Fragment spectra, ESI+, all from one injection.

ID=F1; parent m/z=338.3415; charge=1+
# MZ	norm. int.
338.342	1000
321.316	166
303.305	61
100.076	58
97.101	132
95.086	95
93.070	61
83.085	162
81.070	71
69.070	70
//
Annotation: [M+H]+ of C22H43NO. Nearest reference: FA 22:1 amide; the fit is partial. Belongs to fatty acid amide. RT 18.4 min.
Peak formulas, by exact mass: 69.070 C5H9+ | 81.070 C6H9+ | 83.085 C6H11+ | 93.070 C7H9+ | 95.086 C7H11+ | 97.101 C7H13+ | 100.076 C5H10NO+ | 303.305 C22H39+ (loss of H2O + NH3) | 321.316 C22H41O+ (loss of NH3) | 338.342 C22H44NO+ (precursor)

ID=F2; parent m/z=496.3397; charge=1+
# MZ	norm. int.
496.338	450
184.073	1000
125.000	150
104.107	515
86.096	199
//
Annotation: Fragments are those of a lysophosphatidylcholine. Mass fits LPC 16:0, C24H50NO7P, as [M+H]+. Branching and the place of the chain on the backbone are not determined. RT 12.3 min.
Peak formulas, by exact mass: 86.096 C5H12N+ | 104.107 C5H14NO+ | 125.000 C2H6O4P+ | 184.073 C5H15NO4P+ | 496.338 C24H51NO7P+ (precursor)

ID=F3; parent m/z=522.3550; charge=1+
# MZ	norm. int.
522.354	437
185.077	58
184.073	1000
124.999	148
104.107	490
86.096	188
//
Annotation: Lipid: LPC 18:1 (C26H52NO7P, [M+H]+). RT 12.3 min.
Peak formulas, by exact mass: 86.096 C5H12N+ | 104.107 C5H14NO+ | 124.999 C2H6O4P+ | 184.073 C5H15NO4P+ | 522.354 C26H53NO7P+ (precursor)

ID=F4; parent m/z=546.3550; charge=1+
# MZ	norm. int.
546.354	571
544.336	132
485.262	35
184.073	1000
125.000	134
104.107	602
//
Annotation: Level 3: LPC 20:3 | C28H52NO7P | [M+H]+. Double-bond position and branching are not determined. RT 12.1 min.
Peak formulas, by exact mass: 104.107 C5H14NO+ | 125.000 C2H6O4P+ | 184.073 C5H15NO4P+ | 546.354 C28H53NO7P+ (precursor)

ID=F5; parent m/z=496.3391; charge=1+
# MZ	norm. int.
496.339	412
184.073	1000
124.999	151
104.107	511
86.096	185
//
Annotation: Fragments are those of a lysophosphatidylcholine. Mass fits LPC 16:0, C24H50NO7P, as [M+H]+. The spectrum gives chain length, not branching or attachment site. RT 12.2 min.
Peak formulas, by exact mass: 86.096 C5H12N+ | 104.107 C5H14NO+ | 124.999 C2H6O4P+ | 184.073 C5H15NO4P+ | 496.339 C24H51NO7P+ (precursor)

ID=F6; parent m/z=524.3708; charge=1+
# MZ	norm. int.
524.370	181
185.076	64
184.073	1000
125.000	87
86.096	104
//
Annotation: Level 3: LPC 18:0 | C26H54NO7P | [M+H]+. RT 12.8 min.
Peak formulas, by exact mass: 86.096 C5H12N+ | 125.000 C2H6O4P+ | 184.073 C5H15NO4P+ | 524.370 C26H55NO7P+ (precursor)

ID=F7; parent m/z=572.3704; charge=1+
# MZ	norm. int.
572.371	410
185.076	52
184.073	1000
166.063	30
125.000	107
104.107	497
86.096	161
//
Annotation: Fragments are those of a lysophosphatidylcholine. Mass fits LPC 22:4, C30H54NO7P, as [M+H]+. RT 12.3 min.
Peak formulas, by exact mass: 86.096 C5H12N+ | 104.107 C5H14NO+ | 125.000 C2H6O4P+ | 184.073 C5H15NO4P+ | 572.371 C30H55NO7P+ (precursor)

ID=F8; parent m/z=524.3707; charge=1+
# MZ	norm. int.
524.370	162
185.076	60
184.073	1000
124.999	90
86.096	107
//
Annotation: Lipid: LPC 18:0 (C26H54NO7P, [M+H]+). RT 12.8 min.
Peak formulas, by exact mass: 86.096 C5H12N+ | 124.999 C2H6O4P+ | 184.073 C5H15NO4P+ | 524.370 C26H55NO7P+ (precursor)

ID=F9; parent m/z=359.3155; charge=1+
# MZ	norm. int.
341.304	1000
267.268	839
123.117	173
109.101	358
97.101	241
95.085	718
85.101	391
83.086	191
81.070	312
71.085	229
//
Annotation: Tentative: MG 18:0 (C21H42O4, [M+H]+). Branching and the place of the chain on the backbone are not determined. (monoacylglycerol). RT 16.2 min.
Peak formulas, by exact mass: 71.085 C5H11+ | 81.070 C6H9+ | 83.086 C6H11+ | 85.101 C6H13+ | 95.085 C7H11+ | 97.101 C7H13+ | 109.101 C8H13+ | 123.117 C9H15+ | 267.268 C18H35O+ (loss of C3H8O3) | 341.304 C21H41O3+ (loss of H2O)

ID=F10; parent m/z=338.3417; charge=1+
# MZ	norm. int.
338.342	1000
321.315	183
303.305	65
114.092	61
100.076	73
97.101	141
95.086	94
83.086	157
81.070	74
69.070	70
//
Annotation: [M+H]+ of C22H43NO. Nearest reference: FA 22:1 amide; the fit is partial. The chain is known only by its carbons and double bonds. Class: fatty acid amide. RT 18.1 min.
Peak formulas, by exact mass: 69.070 C5H9+ | 81.070 C6H9+ | 83.086 C6H11+ | 95.086 C7H11+ | 97.101 C7H13+ | 100.076 C5H10NO+ | 114.092 C6H12NO+ | 303.305 C22H39+ (loss of H2O + NH3) | 321.315 C22H41O+ (loss of NH3) | 338.342 C22H44NO+ (precursor)

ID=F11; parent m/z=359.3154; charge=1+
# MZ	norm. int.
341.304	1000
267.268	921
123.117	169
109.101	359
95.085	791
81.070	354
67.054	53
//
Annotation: Composition C21H43O4+; not identified further. Likely class: Glycerolipids. Confidence 1.00. RT 16.2 min.
Peak formulas, by exact mass: 67.054 C5H7+ | 81.070 C6H9+ | 95.085 C7H11+ | 109.101 C8H13+ | 123.117 C9H15+ | 267.268 C18H35O+ (loss of C3H8O3) | 341.304 C21H41O3+ (loss of H2O)

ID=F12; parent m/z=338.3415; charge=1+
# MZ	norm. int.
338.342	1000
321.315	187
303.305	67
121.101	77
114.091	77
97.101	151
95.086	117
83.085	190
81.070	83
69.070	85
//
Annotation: Tentative: FA 22:1 amide (C22H43NO, [M+H]+). The chain is known only by its carbons and double bonds. Belongs to fatty acid amide. RT 18.4 min.
Peak formulas, by exact mass: 69.070 C5H9+ | 81.070 C6H9+ | 83.085 C6H11+ | 95.086 C7H11+ | 97.101 C7H13+ | 114.091 C6H12NO+ | 121.101 C9H13+ | 303.305 C22H39+ (loss of H2O + NH3) | 321.315 C22H41O+ (loss of NH3) | 338.342 C22H44NO+ (precursor)

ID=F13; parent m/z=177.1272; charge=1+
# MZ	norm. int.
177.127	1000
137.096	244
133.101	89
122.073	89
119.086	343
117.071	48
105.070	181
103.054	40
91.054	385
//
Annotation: Composition C12H17O+; not identified further. Confidence 1.00. RT 15.0 min.
Peak formulas, by exact mass: 91.054 C7H7+ (loss of C5H10O) | 103.054 C8H7+ (loss of C4H10O) | 105.070 C8H9+ (loss of C4H8O) | 117.071 C9H9+ (loss of C3H8O) | 119.086 C9H11+ (loss of C3H6O) | 122.073 C8H10O+• | 133.101 C10H13+ (loss of C2H4O) | 137.096 C9H13O+ (loss of C3H4) | 177.127 C12H17O+ (precursor)

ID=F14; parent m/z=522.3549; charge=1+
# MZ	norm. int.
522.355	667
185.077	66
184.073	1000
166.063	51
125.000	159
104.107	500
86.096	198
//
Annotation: Level 3: LPC 18:1 | C26H52NO7P | [M+H]+. RT 12.1 min.
Peak formulas, by exact mass: 86.096 C5H12N+ | 104.107 C5H14NO+ | 125.000 C2H6O4P+ | 166.063 C5H13NO3P+ | 184.073 C5H15NO4P+ | 522.355 C26H53NO7P+ (precursor)

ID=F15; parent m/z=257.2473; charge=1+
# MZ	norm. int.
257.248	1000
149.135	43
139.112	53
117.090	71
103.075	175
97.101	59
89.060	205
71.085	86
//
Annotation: Composition C16H33O2+; not identified further. May be an in-source fragment. Confidence 1.00. RT 15.7 min.
Peak formulas, by exact mass: 71.085 C5H11+ | 97.101 C7H13+ | 103.075 C5H11O2+ | 117.090 C6H13O2+ | 139.112 C9H15O+ | 257.248 C16H33O2+ (precursor)

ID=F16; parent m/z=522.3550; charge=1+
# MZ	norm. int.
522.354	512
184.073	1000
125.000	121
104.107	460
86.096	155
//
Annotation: Composition C26H53NO7P+; not identified further. Likely class: Glycerophospholipids. Confidence 1.00. RT 12.4 min.
Peak formulas, by exact mass: 86.096 C5H12N+ | 104.107 C5H14NO+ | 125.000 C2H6O4P+ | 184.073 C5H15NO4P+ | 522.354 C26H53NO7P+ (precursor)

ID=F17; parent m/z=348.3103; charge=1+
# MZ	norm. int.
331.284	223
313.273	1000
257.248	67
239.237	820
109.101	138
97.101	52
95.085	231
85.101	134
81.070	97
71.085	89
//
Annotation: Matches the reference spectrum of MG 16:0: C19H38O4, ion [M+NH4]+. (monoacylglycerol). RT 14.6 min.
Peak formulas, by exact mass: 71.085 C5H11+ | 81.070 C6H9+ | 85.101 C6H13+ | 95.085 C7H11+ | 97.101 C7H13+ | 109.101 C8H13+ | 239.237 C16H31O+ | 257.248 C16H33O2+ (loss of C3H9NO2) | 313.273 C19H37O3+ (loss of H2O + NH3) | 331.284 C19H39O4+ (loss of NH3)

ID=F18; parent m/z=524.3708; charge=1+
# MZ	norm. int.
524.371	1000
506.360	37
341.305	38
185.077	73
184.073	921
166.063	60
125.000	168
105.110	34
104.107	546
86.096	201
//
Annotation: LPC 18:0, C26H54NO7P, [M+H]+; lysophosphatidylcholine by its class-specific fragments. Branching and the place of the chain on the backbone are not determined. RT 13.0 min.
Peak formulas, by exact mass: 86.096 C5H12N+ | 104.107 C5H14NO+ | 125.000 C2H6O4P+ | 166.063 C5H13NO3P+ | 184.073 C5H15NO4P+ | 341.305 C21H41O3+ | 524.371 C26H55NO7P+ (precursor)

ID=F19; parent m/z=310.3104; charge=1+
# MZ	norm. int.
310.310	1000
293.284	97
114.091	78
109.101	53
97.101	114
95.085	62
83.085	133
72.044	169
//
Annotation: Likely formula C20H39NO ([M+H]+, ion C20H40NO+). Confidence 0.84. RT 16.5 min.
Candidates for C20H39NO [M+H]+, with the chance of each: N-[(Z)-octadec-9-enyl]acetamide, CCCCCCCCC=CCCCCCCCCNC(C)=O (0.12) | not listed (0.88)
Peak formulas, by exact mass: 72.044 C3H6NO+ | 83.085 C6H11+ | 95.085 C7H11+ | 97.101 C7H13+ | 109.101 C8H13+ | 114.091 C6H12NO+ | 293.284 C20H37O+ (loss of NH3) | 310.310 C20H40NO+ (precursor)

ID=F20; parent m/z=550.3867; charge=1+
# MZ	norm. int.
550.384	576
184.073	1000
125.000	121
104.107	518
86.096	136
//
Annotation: Level 3: LPC 20:1 | C28H56NO7P | [M+H]+. RT 13.3 min.
Peak formulas, by exact mass: 86.096 C5H12N+ | 104.107 C5H14NO+ | 125.000 C2H6O4P+ | 184.073 C5H15NO4P+ | 550.384 C28H57NO7P+ (precursor)

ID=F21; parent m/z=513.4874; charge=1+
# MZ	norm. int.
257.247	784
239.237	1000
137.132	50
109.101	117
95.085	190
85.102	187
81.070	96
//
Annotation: Composition C32H65O4+; not identified further. Confidence 1.00. RT 15.8 min.
Peak formulas, by exact mass: 81.070 C6H9+ | 85.102 C6H13+ | 95.085 C7H11+ | 109.101 C8H13+ | 137.132 C10H17+ | 239.237 C16H31O+ | 257.247 C16H33O2+

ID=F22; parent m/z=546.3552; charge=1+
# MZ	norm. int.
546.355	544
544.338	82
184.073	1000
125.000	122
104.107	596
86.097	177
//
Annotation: [M+H]+ of LPC 20:3, C28H52NO7P (rule-based lipid annotation). Double-bond position and branching are not determined. RT 12.0 min.
Peak formulas, by exact mass: 86.097 C5H12N+ | 104.107 C5H14NO+ | 125.000 C2H6O4P+ | 184.073 C5H15NO4P+ | 546.355 C28H53NO7P+ (precursor)

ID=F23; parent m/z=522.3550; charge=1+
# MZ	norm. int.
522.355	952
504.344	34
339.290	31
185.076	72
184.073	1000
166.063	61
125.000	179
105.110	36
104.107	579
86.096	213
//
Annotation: Fragments are those of a lysophosphatidylcholine. Mass fits LPC 18:1, C26H52NO7P, as [M+H]+. Double-bond position and branching are not determined. RT 12.1 min.
Peak formulas, by exact mass: 86.096 C5H12N+ | 104.107 C5H14NO+ | 125.000 C2H6O4P+ | 166.063 C5H13NO3P+ | 184.073 C5H15NO4P+ | 522.355 C26H53NO7P+ (precursor)

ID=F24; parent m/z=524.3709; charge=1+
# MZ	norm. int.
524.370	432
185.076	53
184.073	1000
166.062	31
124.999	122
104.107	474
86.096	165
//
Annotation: LPC 18:0, C26H54NO7P, [M+H]+; lysophosphatidylcholine by its class-specific fragments. The spectrum gives chain length, not branching or attachment site. RT 13.3 min.
Peak formulas, by exact mass: 86.096 C5H12N+ | 104.107 C5H14NO+ | 124.999 C2H6O4P+ | 184.073 C5H15NO4P+ | 524.370 C26H55NO7P+ (precursor)

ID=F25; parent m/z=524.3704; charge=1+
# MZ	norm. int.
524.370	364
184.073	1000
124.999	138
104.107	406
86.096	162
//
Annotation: Fragments are those of a lysophosphatidylcholine. Mass fits LPC 18:0, C26H54NO7P, as [M+H]+. RT 13.5 min.
Peak formulas, by exact mass: 86.096 C5H12N+ | 104.107 C5H14NO+ | 124.999 C2H6O4P+ | 184.073 C5H15NO4P+ | 524.370 C26H55NO7P+ (precursor)

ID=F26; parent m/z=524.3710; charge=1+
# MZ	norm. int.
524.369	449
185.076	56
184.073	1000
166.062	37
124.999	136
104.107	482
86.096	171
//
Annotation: LPC 18:0, C26H54NO7P, [M+H]+; lysophosphatidylcholine by its class-specific fragments. RT 13.3 min.
Peak formulas, by exact mass: 86.096 C5H12N+ | 104.107 C5H14NO+ | 124.999 C2H6O4P+ | 184.073 C5H15NO4P+ | 524.369 C26H55NO7P+ (precursor)

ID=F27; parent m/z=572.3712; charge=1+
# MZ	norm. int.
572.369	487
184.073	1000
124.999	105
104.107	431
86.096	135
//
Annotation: Lipid: LPC 22:4 (C30H54NO7P, [M+H]+). RT 12.3 min.
Peak formulas, by exact mass: 86.096 C5H12N+ | 104.107 C5H14NO+ | 124.999 C2H6O4P+ | 184.073 C5H15NO4P+ | 572.369 C30H55NO7P+ (precursor)

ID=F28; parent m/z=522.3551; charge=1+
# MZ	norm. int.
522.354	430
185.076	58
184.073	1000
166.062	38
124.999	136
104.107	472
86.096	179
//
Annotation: lysophosphatidylcholine; LPC 18:1; C26H52NO7P; [M+H]+. RT 12.3 min.
Peak formulas, by exact mass: 86.096 C5H12N+ | 104.107 C5H14NO+ | 124.999 C2H6O4P+ | 184.073 C5H15NO4P+ | 522.354 C26H53NO7P+ (precursor)

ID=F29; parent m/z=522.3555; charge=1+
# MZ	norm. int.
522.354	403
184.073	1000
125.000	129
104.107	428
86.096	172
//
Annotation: [M+H]+ of LPC 18:1, C26H52NO7P (rule-based lipid annotation). The chain is known only by its carbons and double bonds. RT 12.6 min.
Peak formulas, by exact mass: 86.096 C5H12N+ | 104.107 C5H14NO+ | 125.000 C2H6O4P+ | 184.073 C5H15NO4P+ | 522.354 C26H53NO7P+ (precursor)

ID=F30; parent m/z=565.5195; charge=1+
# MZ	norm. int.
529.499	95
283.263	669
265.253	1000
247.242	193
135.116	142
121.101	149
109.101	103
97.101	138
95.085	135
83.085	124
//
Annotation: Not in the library, but it fragments like DG 36:2 offset by -56.0262 = -C3H4O. So [M+H]+ of C36H68O4. The scaffold is a hypothesis. RT 16.1 min.
Peak formulas, by exact mass: 83.085 C6H11+ | 95.085 C7H11+ | 97.101 C7H13+ | 109.101 C8H13+ | 121.101 C9H13+ | 135.116 C10H15+ | 247.242 C18H31+ | 265.253 C18H33O+ | 283.263 C18H35O2+ | 529.499 C36H65O2+ (loss of 2 H2O)

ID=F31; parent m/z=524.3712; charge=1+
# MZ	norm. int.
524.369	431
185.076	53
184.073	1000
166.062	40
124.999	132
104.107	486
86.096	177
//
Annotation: Level 3: LPC 18:0 | C26H54NO7P | [M+H]+. RT 13.3 min.
Peak formulas, by exact mass: 86.096 C5H12N+ | 104.107 C5H14NO+ | 124.999 C2H6O4P+ | 184.073 C5H15NO4P+ | 524.369 C26H55NO7P+ (precursor)

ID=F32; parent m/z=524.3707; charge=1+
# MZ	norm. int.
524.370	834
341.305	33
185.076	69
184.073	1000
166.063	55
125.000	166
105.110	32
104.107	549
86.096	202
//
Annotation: LPC 18:0, C26H54NO7P, [M+H]+; lysophosphatidylcholine by its class-specific fragments. The spectrum gives chain length, not branching or attachment site. RT 13.0 min.
Peak formulas, by exact mass: 86.096 C5H12N+ | 104.107 C5H14NO+ | 125.000 C2H6O4P+ | 166.063 C5H13NO3P+ | 184.073 C5H15NO4P+ | 524.370 C26H55NO7P+ (precursor)

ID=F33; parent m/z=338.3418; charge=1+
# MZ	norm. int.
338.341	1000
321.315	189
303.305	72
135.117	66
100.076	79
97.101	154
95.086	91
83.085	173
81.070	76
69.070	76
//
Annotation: Tentative: FA 22:1 amide (C22H43NO, [M+H]+). Compound class: fatty acid amide. RT 18.2 min.
Peak formulas, by exact mass: 69.070 C5H9+ | 81.070 C6H9+ | 83.085 C6H11+ | 95.086 C7H11+ | 97.101 C7H13+ | 100.076 C5H10NO+ | 135.117 C10H15+ | 303.305 C22H39+ (loss of H2O + NH3) | 321.315 C22H41O+ (loss of NH3) | 338.341 C22H44NO+ (precursor)

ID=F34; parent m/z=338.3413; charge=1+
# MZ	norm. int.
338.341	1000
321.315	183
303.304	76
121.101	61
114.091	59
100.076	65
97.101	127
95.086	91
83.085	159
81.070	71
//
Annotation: Level 3: C22H43NO | [M+H]+ | FA 22:1 amide or isomer. The chain is known only by its carbons and double bonds. Class: fatty acid amide. RT 17.7 min.
Peak formulas, by exact mass: 81.070 C6H9+ | 83.085 C6H11+ | 95.086 C7H11+ | 97.101 C7H13+ | 100.076 C5H10NO+ | 114.091 C6H12NO+ | 121.101 C9H13+ | 303.304 C22H39+ (loss of H2O + NH3) | 321.315 C22H41O+ (loss of NH3) | 338.341 C22H44NO+ (precursor)

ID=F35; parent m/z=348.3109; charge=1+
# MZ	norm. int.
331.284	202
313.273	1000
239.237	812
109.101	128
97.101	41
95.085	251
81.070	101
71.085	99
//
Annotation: [M+NH4]+ of MG 16:0, C19H38O4; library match, given at the level the spectrum supports. The spectrum gives chain length, not branching or attachment site. Compound class: monoacylglycerol. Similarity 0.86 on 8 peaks. RT 14.7 min.
Peak formulas, by exact mass: 71.085 C5H11+ | 81.070 C6H9+ | 95.085 C7H11+ | 97.101 C7H13+ | 109.101 C8H13+ | 239.237 C16H31O+ | 313.273 C19H37O3+ (loss of H2O + NH3) | 331.284 C19H39O4+ (loss of NH3)

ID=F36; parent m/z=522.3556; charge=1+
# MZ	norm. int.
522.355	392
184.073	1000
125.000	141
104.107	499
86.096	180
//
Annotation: lysophosphatidylcholine; LPC 18:1; C26H52NO7P; [M+H]+. The chain is known only by its carbons and double bonds. RT 12.6 min.
Peak formulas, by exact mass: 86.096 C5H12N+ | 104.107 C5H14NO+ | 125.000 C2H6O4P+ | 184.073 C5H15NO4P+ | 522.355 C26H53NO7P+ (precursor)

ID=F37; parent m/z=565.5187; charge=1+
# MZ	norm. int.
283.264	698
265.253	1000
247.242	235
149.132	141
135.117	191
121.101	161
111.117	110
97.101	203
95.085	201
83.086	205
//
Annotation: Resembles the [M+H]+ spectrum of DG 36:2 (m/z 621.5453); the precursor differs by -C3H4O. Likely C36H68O4, observed as [M+H]+. The formula is firmer than the structure. RT 16.1 min.
Peak formulas, by exact mass: 83.086 C6H11+ | 95.085 C7H11+ | 97.101 C7H13+ | 111.117 C8H15+ | 121.101 C9H13+ | 135.117 C10H15+ | 149.132 C11H17+ | 247.242 C18H31+ | 265.253 C18H33O+ | 283.264 C18H35O2+

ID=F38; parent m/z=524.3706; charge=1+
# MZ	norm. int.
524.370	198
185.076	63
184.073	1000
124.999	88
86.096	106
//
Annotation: Level 3: LPC 18:0 | C26H54NO7P | [M+H]+. The spectrum gives chain length, not branching or attachment site. RT 12.8 min.
Peak formulas, by exact mass: 86.096 C5H12N+ | 124.999 C2H6O4P+ | 184.073 C5H15NO4P+ | 524.370 C26H55NO7P+ (precursor)

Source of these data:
Sample origin: Mus musculus
MS platform: impact II
Study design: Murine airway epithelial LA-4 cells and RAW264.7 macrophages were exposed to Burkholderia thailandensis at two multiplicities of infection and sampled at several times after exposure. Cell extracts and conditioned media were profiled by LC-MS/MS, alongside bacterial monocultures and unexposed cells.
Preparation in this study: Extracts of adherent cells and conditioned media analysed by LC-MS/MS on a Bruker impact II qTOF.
Treatment: unexposed control
Material: conditioned medium
Time: 3 h post exposure
Strain: RAW264.7
Title: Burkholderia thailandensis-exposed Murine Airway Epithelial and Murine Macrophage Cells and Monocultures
